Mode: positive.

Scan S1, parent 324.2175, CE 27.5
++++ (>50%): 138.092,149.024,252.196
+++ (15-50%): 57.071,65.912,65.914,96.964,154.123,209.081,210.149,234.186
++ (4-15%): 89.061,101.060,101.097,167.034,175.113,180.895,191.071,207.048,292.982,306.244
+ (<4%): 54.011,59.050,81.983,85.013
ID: Ion formula C18H30NO4+; adduct and structure open. Class: Benzene and substituted derivatives. It comes off at 1.8 min.
Annotated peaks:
57.071 C4H9+
101.060 C5H9O2+
101.097 C6H13O+
149.024 C8H5O3+ (loss of C10H25NO)
154.123 C9H16NO+ (loss of C9H14O3)
167.034 C8H7O4+ (loss of C10H23N)
175.113 C12H15O+ (loss of C6H15NO3)
209.081 C11H13O4+ (loss of C7H17N)
210.149 C12H20NO2+ (loss of C6H10O2)
234.186 C15H24NO+ (loss of C3H6O3)
252.196 C15H26NO2+ (loss of C3H4O2)

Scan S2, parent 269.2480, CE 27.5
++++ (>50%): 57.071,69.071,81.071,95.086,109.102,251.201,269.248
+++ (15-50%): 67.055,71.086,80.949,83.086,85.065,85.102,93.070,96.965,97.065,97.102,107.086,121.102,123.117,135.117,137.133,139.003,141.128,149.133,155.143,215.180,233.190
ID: Ion formula C17H33O2+; adduct and structure open. It comes off at 2.3 min.
Annotated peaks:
57.071 C4H9+
67.055 C5H7+
69.071 C5H9+
71.086 C5H11+ (loss of C12H22O2)
81.071 C6H9+ (loss of C11H24O2)
83.086 C6H11+ (loss of C11H22O2)
85.065 C5H9O+ (loss of C12H24O)
85.102 C6H13+ (loss of C11H20O2)
93.070 C7H9+ (loss of C10H24O2)
95.086 C7H11+ (loss of C10H22O2)
97.065 C6H9O+ (loss of C11H24O)
97.102 C7H13+ (loss of C10H20O2)
107.086 C8H11+ (loss of C9H22O2)
109.102 C8H13+ (loss of C9H20O2)
121.102 C9H13+ (loss of C8H20O2)
123.117 C9H15+ (loss of C8H18O2)
135.117 C10H15+ (loss of C7H18O2)
137.133 C10H17+ (loss of C7H16O2)
141.128 C9H17O+ (loss of C8H16O)
155.143 C10H19O+ (loss of C7H14O)
269.248 C17H33O2+ precursor

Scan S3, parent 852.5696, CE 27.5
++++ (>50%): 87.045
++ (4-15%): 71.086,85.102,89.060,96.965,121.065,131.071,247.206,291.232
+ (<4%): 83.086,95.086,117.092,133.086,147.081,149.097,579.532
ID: C43H82NO15+; most likely C43H78O15 as [M+NH4]+. No structure assigned. It comes off at 2.3 min.
Annotated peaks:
71.086 C5H11+
85.102 C6H13+
87.045 C4H7O2+
89.060 C4H9O2+
121.065 C8H9O+
131.071 C6H11O3+
247.206 C17H27O+
Structure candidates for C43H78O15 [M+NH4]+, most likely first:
CCCCCCCCCc1ccc(OCCOCCOCCOCCOCCOCCOCCOCCOCCOCCOCCOCCOCCOC(C)=O)cc1 (in silico): 19%
CCCCCCCCCc1ccc(OCCOCCOCCOCCOCCOCCOCCOCCOCCOCCOCCOCCOCCC(=O)OC)cc1: 3%
not listed: 78%

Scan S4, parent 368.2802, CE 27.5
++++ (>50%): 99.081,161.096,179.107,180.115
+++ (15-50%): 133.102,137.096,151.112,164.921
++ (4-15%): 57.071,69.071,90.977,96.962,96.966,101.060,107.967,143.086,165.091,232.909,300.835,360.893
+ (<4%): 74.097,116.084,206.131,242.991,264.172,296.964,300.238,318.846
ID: Tentative composition C21H38NO4+. It comes off at 2.5 min.
Annotated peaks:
57.071 C4H9+
69.071 C5H9+
99.081 C6H11O+
101.060 C5H9O2+
133.102 C10H13+
137.096 C9H13O+
143.086 C11H11+
151.112 C10H15O+
161.096 C11H13O+
165.091 C10H13O2+
179.107 C11H15O2+ (loss of C10H23NO2)
180.115 C11H16O2+•

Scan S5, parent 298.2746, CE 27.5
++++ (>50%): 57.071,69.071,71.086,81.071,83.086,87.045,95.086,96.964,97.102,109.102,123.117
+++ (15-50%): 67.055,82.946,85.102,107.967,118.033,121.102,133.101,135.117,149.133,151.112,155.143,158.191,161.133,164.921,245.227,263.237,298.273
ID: Ion formula C18H36NO2+; adduct and structure open. It comes off at 2.5 min.
Annotated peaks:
57.071 C4H9+
67.055 C5H7+
69.071 C5H9+
71.086 C5H11+
81.071 C6H9+
83.086 C6H11+
85.102 C6H13+
87.045 C4H7O2+
95.086 C7H11+
97.102 C7H13+
109.102 C8H13+ (loss of C10H23NO2)
121.102 C9H13+ (loss of C9H23NO2)
123.117 C9H15+ (loss of C9H21NO2)
133.101 C10H13+ (loss of C8H23NO2)
135.117 C10H15+ (loss of C8H21NO2)
149.133 C11H17+ (loss of C7H19NO2)
151.112 C10H15O+ (loss of C8H21NO)
155.143 C10H19O+ (loss of C8H17NO)
158.191 C10H24N+ (loss of C8H12O2)
161.133 C12H17+ (loss of C6H19NO2)
245.227 C18H29+ (loss of 2 H2O + NH3)
263.237 C18H31O+ (loss of H2O + NH3)
298.273 C18H36NO2+ precursor

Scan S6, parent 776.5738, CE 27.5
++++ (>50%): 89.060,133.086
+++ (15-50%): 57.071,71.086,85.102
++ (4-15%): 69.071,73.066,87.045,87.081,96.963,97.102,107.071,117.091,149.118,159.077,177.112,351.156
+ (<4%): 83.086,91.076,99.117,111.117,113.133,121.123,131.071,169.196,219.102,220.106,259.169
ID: C38H82NO14+; most likely C38H78O14 as [M+NH4]+. No structure assigned. Class: Organooxygen compounds. It comes off at 2.6 min.
Annotated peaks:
57.071 C4H9+
69.071 C5H9+
71.086 C5H11+
73.066 C4H9O+
85.102 C6H13+
87.045 C4H7O2+
87.081 C5H11O+
89.060 C4H9O2+
97.102 C7H13+
107.071 C4H11O3+
117.091 C6H13O2+
133.086 C6H13O3+
149.118 C7H17O3+
177.112 C8H17O4+
Structure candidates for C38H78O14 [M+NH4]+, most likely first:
CCCCCCCCCCCCOCCOCCOCCOCCOCCOCCOCCOCCOCCOCCOCCOCCOCCO: 47%
not listed: 53%

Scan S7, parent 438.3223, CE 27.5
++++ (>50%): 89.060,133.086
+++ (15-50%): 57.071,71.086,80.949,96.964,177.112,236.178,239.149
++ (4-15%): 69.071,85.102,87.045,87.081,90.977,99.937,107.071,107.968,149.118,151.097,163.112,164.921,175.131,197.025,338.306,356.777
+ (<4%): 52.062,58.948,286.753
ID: Ion formula C25H44NO5+; adduct and structure open. Another ion of the same compound would help confirm this. It comes off at 2.7 min.
Annotated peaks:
57.071 C4H9+
69.071 C5H9+
71.086 C5H11+
85.102 C6H13+
87.045 C4H7O2+
87.081 C5H11O+
107.071 C4H11O3+
149.118 C7H17O3+
151.097 C6H15O4+
163.112 C11H15O+
236.178 C15H24O2+•
338.306 C21H40NO2+ (loss of C4H4O3)

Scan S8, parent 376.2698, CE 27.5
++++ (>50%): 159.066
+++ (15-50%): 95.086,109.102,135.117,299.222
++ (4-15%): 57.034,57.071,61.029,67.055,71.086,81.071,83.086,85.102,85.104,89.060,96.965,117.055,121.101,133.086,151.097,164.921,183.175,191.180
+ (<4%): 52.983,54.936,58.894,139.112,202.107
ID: C19H38NO6+; most likely C19H34O6 as [M+NH4]+. No structure assigned. Class: Glycerolipids. It comes off at 3.4 min.
Annotated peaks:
57.034 C3H5O+
57.071 C4H9+
61.029 C2H5O2+
67.055 C5H7+
71.086 C5H11+
81.071 C6H9+
83.086 C6H11+
85.102 C6H13+
89.060 C4H9O2+
95.086 C7H11+
109.102 C8H13+
117.055 C5H9O3+
121.101 C9H13+
133.086 C6H13O3+
135.117 C10H15+
151.097 C6H15O4+
159.066 C7H11O4+
183.175 C12H23O+ (loss of C7H15NO5)
191.180 C14H23+ (loss of C5H15NO6)
299.222 C17H31O4+ (loss of C2H7NO2)

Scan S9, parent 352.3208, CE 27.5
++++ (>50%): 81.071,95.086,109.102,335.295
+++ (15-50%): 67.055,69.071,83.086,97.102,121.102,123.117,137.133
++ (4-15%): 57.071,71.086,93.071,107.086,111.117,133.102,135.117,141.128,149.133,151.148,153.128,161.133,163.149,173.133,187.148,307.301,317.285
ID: Ion formula C22H42NO2+; adduct and structure open. It comes off at 3.5 min.
Annotated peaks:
57.071 C4H9+
67.055 C5H7+
69.071 C5H9+
71.086 C5H11+
81.071 C6H9+
83.086 C6H11+
93.071 C7H9+
95.086 C7H11+
97.102 C7H13+
107.086 C8H11+
109.102 C8H13+
111.117 C8H15+
121.102 C9H13+
123.117 C9H15+
133.102 C10H13+
135.117 C10H15+
137.133 C10H17+
141.128 C9H17O+
149.133 C11H17+
151.148 C11H19+
153.128 C10H17O+ (loss of C12H25NO)
161.133 C12H17+ (loss of C10H25NO2)
163.149 C12H19+ (loss of C10H23NO2)
173.133 C13H17+ (loss of C9H25NO2)
187.148 C14H19+ (loss of C8H23NO2)
307.301 C21H39O+ (loss of CH3NO)
317.285 C22H37O+ (loss of H2O + NH3)
335.295 C22H39O2+ (loss of NH3)

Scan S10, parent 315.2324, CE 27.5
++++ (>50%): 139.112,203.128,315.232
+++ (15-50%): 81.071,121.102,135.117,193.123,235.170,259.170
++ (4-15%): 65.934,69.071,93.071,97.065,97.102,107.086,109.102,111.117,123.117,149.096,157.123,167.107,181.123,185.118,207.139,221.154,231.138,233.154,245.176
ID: C21H31O2+; most likely C21H30O2 as [M+H]+. No structure assigned. It comes off at 3.6 min.
Annotated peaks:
69.071 C5H9+
81.071 C6H9+
93.071 C7H9+
97.065 C6H9O+
97.102 C7H13+
107.086 C8H11+
109.102 C8H13+
111.117 C8H15+
121.102 C9H13+ (loss of C12H18O2)
123.117 C9H15+ (loss of C12H16O2)
135.117 C10H15+ (loss of C11H16O2)
139.112 C9H15O+ (loss of C12H16O)
149.096 C10H13O+ (loss of C11H18O)
157.123 C9H17O2+ (loss of C12H14)
167.107 C10H15O2+ (loss of C11H16)
181.123 C11H17O2+ (loss of C10H14)
193.123 C12H17O2+ (loss of C9H14)
207.139 C13H19O2+ (loss of C8H12)
221.154 C14H21O2+ (loss of C7H10)
231.138 C15H19O2+ (loss of C6H12)
233.154 C15H21O2+ (loss of C6H10)
235.170 C15H23O2+ (loss of C6H8)
259.170 C17H23O2+ (loss of C4H8)
315.232 C21H31O2+ precursor
Structure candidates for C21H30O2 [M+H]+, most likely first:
delta9-Tetrahydrocannabinol, CCCCCc1cc(O)c2c(c1)OC(C)(C)C1CCC(C)=CC21: 19%
Cannabidiol, C=C(C)C1CCC(C)=CC1c1c(O)cc(CCCCC)cc1O: 9%
not listed: 72%

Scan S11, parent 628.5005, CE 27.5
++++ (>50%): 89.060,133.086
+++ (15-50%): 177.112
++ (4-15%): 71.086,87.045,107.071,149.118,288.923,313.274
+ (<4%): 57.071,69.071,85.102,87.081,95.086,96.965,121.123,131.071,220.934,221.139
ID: C32H70NO10+; most likely C32H66O10 as [M+NH4]+. No structure assigned. It comes off at 3.7 min.
Annotated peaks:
71.086 C5H11+
87.045 C4H7O2+
89.060 C4H9O2+
107.071 C4H11O3+
133.086 C6H13O3+
149.118 C7H17O3+
177.112 C8H17O4+
313.274 C19H37O3+
Structure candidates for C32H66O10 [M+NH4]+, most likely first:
CCCCCCCCCCCCCCOCCOCCOCCOCCOCCOCCOCCOCCOCCO: 46%
not listed: 54%

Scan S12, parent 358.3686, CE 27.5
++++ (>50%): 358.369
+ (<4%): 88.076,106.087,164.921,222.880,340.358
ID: Ion formula C22H48NO2+; adduct and structure open. It comes off at 4.0 min.
Annotated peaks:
88.076 C4H10NO+
106.087 C4H12NO2+
340.358 C22H46NO+ (loss of H2O)
358.369 C22H48NO2+ precursor
Structure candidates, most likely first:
behenic-acid, CCCCCCCCCCCCCCCCCCCCCC(=O)O as [M+NH4]+: 30%
Stearyldiethanolamine, CCCCCCCCCCCCCCCCCCN(CCO)CCO as [M+H]+: 6%
not listed: 64%

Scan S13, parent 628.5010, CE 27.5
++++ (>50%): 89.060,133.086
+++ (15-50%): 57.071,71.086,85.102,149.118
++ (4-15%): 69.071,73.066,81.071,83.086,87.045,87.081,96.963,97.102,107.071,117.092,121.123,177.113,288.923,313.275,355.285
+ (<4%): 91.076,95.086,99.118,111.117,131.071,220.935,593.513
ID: C32H70NO10+; most likely C32H66O10 as [M+NH4]+. No structure assigned. Class: Organooxygen compounds. It comes off at 4.1 min.
Annotated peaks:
57.071 C4H9+
69.071 C5H9+
71.086 C5H11+
73.066 C4H9O+
81.071 C6H9+
83.086 C6H11+
85.102 C6H13+
87.045 C4H7O2+
87.081 C5H11O+
89.060 C4H9O2+
97.102 C7H13+
107.071 C4H11O3+
117.092 C6H13O2+
133.086 C6H13O3+
149.118 C7H17O3+
177.113 C8H17O4+
313.275 C19H37O3+
Structure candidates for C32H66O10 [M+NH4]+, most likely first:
CCCCCCCCCCCCCCOCCOCCOCCOCCOCCOCCOCCOCCOCCO: 50%
not listed: 50%

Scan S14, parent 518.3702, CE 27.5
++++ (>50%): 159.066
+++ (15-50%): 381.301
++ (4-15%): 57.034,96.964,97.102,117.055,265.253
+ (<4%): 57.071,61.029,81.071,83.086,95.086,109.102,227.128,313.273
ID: C27H52NO8+; most likely C27H48O8 as [M+NH4]+. No structure assigned. It comes off at 4.2 min.
Annotated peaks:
57.034 C3H5O+
97.102 C7H13+
117.055 C5H9O3+
159.066 C7H11O4+
265.253 C18H33O+
381.301 C23H41O4+ (loss of C4H11NO4)
Structure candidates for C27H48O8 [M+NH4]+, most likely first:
2,3-diacetyloxypropyl 12-acetyloxyoctadecanoate, CCCCCCC(CCCCCCCCCCC(=O)OCC(COC(C)=O)OC(C)=O)OC(C)=O: 45%
1,3-diacetyloxypropan-2-yl 12-acetyloxyoctadecanoate, CCCCCCC(CCCCCCCCCCC(=O)OC(COC(C)=O)COC(C)=O)OC(C)=O: 7%
CCCCCCCC(CCCCCCCCCC(=O)OCC(COC(C)=O)OC(C)=O)OC(C)=O: 6%
2,3-diacetyloxypropyl 9-acetyloxyoctadecanoate, CCCCCCCCCC(CCCCCCCC(=O)OCC(COC(C)=O)OC(C)=O)OC(C)=O: 4%
1,3-diacetyloxypropan-2-yl 10-acetyloxyoctadecanoate, CCCCCCCCC(CCCCCCCCC(=O)OC(COC(C)=O)COC(C)=O)OC(C)=O: 3%
not listed: 35%

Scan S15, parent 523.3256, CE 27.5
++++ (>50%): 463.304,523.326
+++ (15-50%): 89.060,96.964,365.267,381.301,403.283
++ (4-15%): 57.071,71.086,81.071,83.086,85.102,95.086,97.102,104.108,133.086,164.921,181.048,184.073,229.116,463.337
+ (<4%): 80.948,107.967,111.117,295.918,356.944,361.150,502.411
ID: C27H48NaO8+; most likely C27H48O8 as [M+Na]+. No structure assigned. It comes off at 4.2 min.
Annotated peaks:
57.071 C4H9+
71.086 C5H11+
81.071 C6H9+
83.086 C6H11+
85.102 C6H13+
95.086 C7H11+
97.102 C7H13+
181.048 C7H10NaO4+
365.267 C20H38NaO4+ (loss of C7H10O4)
381.301 C23H41O4+ (loss of C4H7NaO4)
403.283 C23H40NaO4+ (loss of C4H8O4)
463.304 C25H44NaO6+ (loss of C2H4O2)
523.326 C27H48NaO8+ precursor
Structure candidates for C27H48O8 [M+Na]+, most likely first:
2,3-diacetyloxypropyl 12-acetyloxyoctadecanoate, CCCCCCC(CCCCCCCCCCC(=O)OCC(COC(C)=O)OC(C)=O)OC(C)=O: 19%
1,3-diacetyloxypropan-2-yl 10-acetyloxyoctadecanoate, CCCCCCCCC(CCCCCCCCC(=O)OC(COC(C)=O)COC(C)=O)OC(C)=O: 4%
CCCCCCCC(CCCCCCCCCC(=O)OCC(COC(C)=O)OC(C)=O)OC(C)=O: 4%
1,3-diacetyloxypropan-2-yl 12-acetyloxyoctadecanoate, CCCCCCC(CCCCCCCCCCC(=O)OC(COC(C)=O)COC(C)=O)OC(C)=O: 4%
1,3-diacetyloxypropan-2-yl 9-acetyloxyoctadecanoate, CCCCCCCCCC(CCCCCCCC(=O)OC(COC(C)=O)COC(C)=O)OC(C)=O: 4%
not listed: 65%

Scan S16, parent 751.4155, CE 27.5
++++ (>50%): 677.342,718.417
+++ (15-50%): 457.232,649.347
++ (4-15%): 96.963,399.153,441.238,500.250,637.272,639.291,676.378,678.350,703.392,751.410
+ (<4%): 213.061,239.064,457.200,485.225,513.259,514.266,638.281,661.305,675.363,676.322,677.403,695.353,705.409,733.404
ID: Formula only (level 4): C39H55FN8O4S, [M+H]+. It comes off at 4.7 min.
Annotated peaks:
637.272 C31H38FN8O4S+ (loss of C8H18)
639.291 C31H40FN8O4S+ (loss of C8H16)
677.342 C35H46FN8O3S+ (loss of C4H10O)
678.350 C37H49FN5O4S+ (loss of C2H7N3)
703.392 C38H52FN8O2S+ (loss of CH4O2)
751.410 C39H56FN8O4S+ precursor

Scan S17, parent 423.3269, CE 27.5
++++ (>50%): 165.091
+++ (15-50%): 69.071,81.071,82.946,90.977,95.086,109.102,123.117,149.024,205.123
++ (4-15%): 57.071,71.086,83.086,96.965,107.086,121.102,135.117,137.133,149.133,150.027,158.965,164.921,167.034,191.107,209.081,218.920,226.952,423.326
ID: Ion formula C29H43O2+; adduct and structure open. It comes off at 5.5 min.
Annotated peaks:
57.071 C4H9+
69.071 C5H9+
71.086 C5H11+
81.071 C6H9+
83.086 C6H11+
95.086 C7H11+
107.086 C8H11+
109.102 C8H13+
121.102 C9H13+
123.117 C9H15+
135.117 C10H15+
137.133 C10H17+
149.133 C11H17+
165.091 C10H13O2+
191.107 C12H15O2+
205.123 C13H17O2+
423.326 C29H43O2+ precursor
Structure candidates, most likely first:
Vatiquinone, CC(C)=CCCC(C)=CCCC(C)=CCCC(C)(O)CCC1=C(C)C(=O)C(C)=C(C)C1=O as [M+H-H2O]+: 30%
CC(C)=CCCC(C)=CC=CC(C)=CCCC1(C)CCc2c(C)c(O)c(C)c(C)c2O1 as [M+H]+: 10%
not listed: 60%

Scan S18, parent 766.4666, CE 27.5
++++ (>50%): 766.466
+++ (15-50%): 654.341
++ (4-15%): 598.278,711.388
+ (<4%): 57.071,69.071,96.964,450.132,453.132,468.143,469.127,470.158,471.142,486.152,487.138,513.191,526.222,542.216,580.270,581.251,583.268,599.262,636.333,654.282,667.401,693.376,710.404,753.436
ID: [M+H]+ of C44H59N7O5: Iscotrizinol, CCCCC(CC)COC(=O)c1ccc(Nc2nc(Nc3ccc(C(=O)NC(C)(C)C)cc3)nc(Nc3ccc(C(=O)OCC(CC)CCCC)cc3)n2)cc1, or an isomer much like it. Class: Benzene and substituted derivatives. It comes off at 6.0 min.
Annotated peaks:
57.071 C4H9+
453.132 C24H17N6O4+
468.143 C24H18N7O4+
471.142 C24H19N6O5+
486.152 C24H20N7O5+
542.216 C28H28N7O5+
580.270 C32H34N7O4+ (loss of C12H26O)
583.268 C32H35N6O5+ (loss of C12H25N)
598.278 C32H36N7O5+ (loss of C12H24)
654.341 C36H44N7O5+ (loss of C8H16)
766.466 C44H60N7O5+ precursor
Structure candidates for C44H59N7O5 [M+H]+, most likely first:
Iscotrizinol, CCCCC(CC)COC(=O)c1ccc(Nc2nc(Nc3ccc(C(=O)NC(C)(C)C)cc3)nc(Nc3ccc(C(=O)OCC(CC)CCCC)cc3)n2)cc1: 44%
CCCCC(CC)COC(=O)c1cccc(Nc2nc(Nc3cccc(C(=O)NC(C)(C)C)c3)nc(Nc3cccc(C(=O)OCC(CC)CCCC)c3)n2)c1 (in silico): 4%
not listed: 52%

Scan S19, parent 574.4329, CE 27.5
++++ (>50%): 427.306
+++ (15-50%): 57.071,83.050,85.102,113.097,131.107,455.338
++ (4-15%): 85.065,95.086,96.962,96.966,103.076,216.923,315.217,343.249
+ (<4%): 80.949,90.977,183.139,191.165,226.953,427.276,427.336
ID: C31H60NO8+; most likely C31H56O8 as [M+NH4]+. No structure assigned. It comes off at 6.2 min.
Annotated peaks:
57.071 C4H9+
83.050 C5H7O+
85.065 C5H9O+
85.102 C6H13+
95.086 C7H11+
103.076 C5H11O2+
113.097 C7H13O+
131.107 C7H15O2+
315.217 C17H31O5+
343.249 C19H35O5+
427.306 C24H43O6+ (loss of C7H17NO2)
455.338 C26H47O6+ (loss of C5H13NO2)
Structure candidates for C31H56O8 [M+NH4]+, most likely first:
CCCCCCC(=O)OCC(COC(=O)CCCC)(COC(=O)CCCCCC)COC(=O)CCCCCC (in silico): 21%
not listed: 79%

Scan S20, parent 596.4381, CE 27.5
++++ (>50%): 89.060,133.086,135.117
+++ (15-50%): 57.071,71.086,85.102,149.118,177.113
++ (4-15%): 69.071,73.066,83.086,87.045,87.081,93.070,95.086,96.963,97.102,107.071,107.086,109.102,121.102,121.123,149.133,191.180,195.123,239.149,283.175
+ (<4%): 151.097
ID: Tentative composition C30H62NO10+. It comes off at 6.6 min.
Annotated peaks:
57.071 C4H9+
69.071 C5H9+
71.086 C5H11+
73.066 C4H9O+
83.086 C6H11+
85.102 C6H13+
87.045 C4H7O2+
87.081 C5H11O+
89.060 C4H9O2+
93.070 C7H9+
95.086 C7H11+
97.102 C7H13+
107.071 C4H11O3+
107.086 C8H11+
109.102 C8H13+
121.102 C9H13+
133.086 C6H13O3+
135.117 C10H15+
149.118 C7H17O3+
149.133 C11H17+
177.113 C8H17O4+
191.180 C14H23+
195.123 C8H19O5+
239.149 C10H23O6+
283.175 C12H27O7+

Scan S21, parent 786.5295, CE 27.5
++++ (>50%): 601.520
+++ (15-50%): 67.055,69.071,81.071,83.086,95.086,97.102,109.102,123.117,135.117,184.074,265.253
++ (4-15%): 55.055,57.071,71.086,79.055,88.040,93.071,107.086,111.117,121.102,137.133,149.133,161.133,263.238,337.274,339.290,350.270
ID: C42H77NO10P+; most likely C42H76NO10P as [M+H]+. No structure assigned. It comes off at 8.7 min.
Annotated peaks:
55.055 C4H7+
57.071 C4H9+
67.055 C5H7+
69.071 C5H9+
71.086 C5H11+
79.055 C6H7+
81.071 C6H9+
83.086 C6H11+
88.040 C3H6NO2+
93.071 C7H9+
95.086 C7H11+
97.102 C7H13+
107.086 C8H11+
109.102 C8H13+
111.117 C8H15+
121.102 C9H13+
123.117 C9H15+
135.117 C10H15+
137.133 C10H17+
149.133 C11H17+
161.133 C12H17+
184.074 C5H15NO4P+
263.238 C18H31O+
265.253 C18H33O+
337.274 C21H37O3+
339.290 C21H39O3+
350.270 C21H36NO3+
601.520 C39H69O4+ (loss of C3H8NO6P)

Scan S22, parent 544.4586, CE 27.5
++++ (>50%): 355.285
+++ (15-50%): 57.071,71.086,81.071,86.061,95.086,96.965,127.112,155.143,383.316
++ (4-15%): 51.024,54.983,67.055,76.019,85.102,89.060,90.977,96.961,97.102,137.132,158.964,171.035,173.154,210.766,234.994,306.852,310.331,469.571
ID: Ion formula C31H62NO6+; adduct and structure open. Class: Glycerolipids. It comes off at 8.9 min.
Annotated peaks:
51.024 C4H3+
57.071 C4H9+
67.055 C5H7+
71.086 C5H11+
81.071 C6H9+
85.102 C6H13+
95.086 C7H11+
97.102 C7H13+
127.112 C8H15O+
137.132 C10H17+
155.143 C10H19O+
173.154 C10H21O2+
355.285 C21H39O4+ (loss of C10H23NO2)

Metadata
Organism or sample type: Homo sapiens
MS platform: Thermo Q Exactive Orbitrap
Study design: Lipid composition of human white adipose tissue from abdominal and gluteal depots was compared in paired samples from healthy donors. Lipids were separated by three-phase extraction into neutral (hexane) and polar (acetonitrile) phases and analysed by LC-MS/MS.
Extract: acetonitrile phase (polar lipids)
Material: adipose tissue
Clinical group: healthy
Sample: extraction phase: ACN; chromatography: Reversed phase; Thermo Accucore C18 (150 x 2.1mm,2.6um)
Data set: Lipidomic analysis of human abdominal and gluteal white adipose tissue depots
